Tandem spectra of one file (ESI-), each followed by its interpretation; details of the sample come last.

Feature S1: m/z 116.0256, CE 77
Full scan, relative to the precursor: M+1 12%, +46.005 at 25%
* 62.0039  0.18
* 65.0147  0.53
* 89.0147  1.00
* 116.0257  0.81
Ion C6H2N3-, likely [M-H]- of C6H3N3; structure open. Observed at 0.1 min.
Peak formulas, by exact mass: 62.0039 = C4N- (loss of C2H2N2); 116.0257 = C6H2N3- (precursor)

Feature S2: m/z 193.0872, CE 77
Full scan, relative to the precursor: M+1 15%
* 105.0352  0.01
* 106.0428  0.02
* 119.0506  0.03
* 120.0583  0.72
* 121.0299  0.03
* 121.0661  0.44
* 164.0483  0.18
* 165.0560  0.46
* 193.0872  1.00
Ion C11H13O3-, likely [M-H]- of C11H14O3; structure open. Observed at 0.7 min.
Peak formulas, by exact mass: 120.0583 = C8H8O-•; 121.0661 = C8H9O- (loss of C3H4O2); 164.0483 = C9H8O3-•; 165.0560 = C9H9O3- (loss of C2H4); 193.0872 = C11H13O3- (precursor)

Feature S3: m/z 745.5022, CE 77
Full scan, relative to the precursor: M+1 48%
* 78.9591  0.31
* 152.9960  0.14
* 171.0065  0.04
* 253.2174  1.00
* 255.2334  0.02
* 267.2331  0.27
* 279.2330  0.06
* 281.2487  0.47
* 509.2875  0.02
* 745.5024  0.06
Lipid: PG 34:2 (C40H75O10P, [M-H]-). Observed at 0.8 min.
Peak formulas, by exact mass: 78.9591 = O3P-; 152.9960 = C3H6O5P-; 171.0065 = C3H8O6P-; 253.2174 = C16H29O2-; 267.2331 = C17H31O2-; 279.2330 = C18H31O2-; 281.2487 = C18H33O2-; 745.5024 = C40H74O10P- (precursor)

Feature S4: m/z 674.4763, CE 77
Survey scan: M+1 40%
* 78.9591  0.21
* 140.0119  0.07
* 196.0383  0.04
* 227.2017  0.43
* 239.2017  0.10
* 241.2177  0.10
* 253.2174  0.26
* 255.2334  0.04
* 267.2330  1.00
[M-H]- of PE 14:0_17:1, C36H70NO8P (rule-based lipid annotation). Observed at 0.9 min.
Peak formulas, by exact mass: 78.9591 = O3P-; 140.0119 = C2H7NO4P-; 196.0383 = C5H11NO5P-; 227.2017 = C14H27O2-; 239.2017 = C15H27O2-; 241.2177 = C15H29O2-; 253.2174 = C16H29O2-; 255.2334 = C16H31O2-; 267.2330 = C17H31O2-

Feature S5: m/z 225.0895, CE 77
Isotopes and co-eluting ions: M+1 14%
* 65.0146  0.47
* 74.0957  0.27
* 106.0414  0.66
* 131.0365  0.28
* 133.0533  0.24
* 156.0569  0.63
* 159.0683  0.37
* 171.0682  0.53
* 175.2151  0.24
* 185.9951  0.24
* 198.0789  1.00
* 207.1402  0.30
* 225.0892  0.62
The ion is C11H9N6-. Possibly formed in the source. Observed at 1.5 min.
Peak formulas, by exact mass: 65.0146 = C3HN2-; 106.0414 = C5H4N3-; 156.0569 = C9H6N3- (loss of C2H3N3); 159.0683 = C8H7N4- (loss of C3H2N2); 171.0682 = C9H7N4- (loss of C2H2N2); 198.0789 = C10H8N5- (loss of HCN); 225.0892 = C11H9N6- (precursor)

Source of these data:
Organism or sample type: Escherichia coli
Mass spectrometer: Thermo Orbitrap Exploris 240
Sample metadata: material: bacterial cell pellet; strain: clinical isolate; treatment: untreated growth control; time: 4 h
Data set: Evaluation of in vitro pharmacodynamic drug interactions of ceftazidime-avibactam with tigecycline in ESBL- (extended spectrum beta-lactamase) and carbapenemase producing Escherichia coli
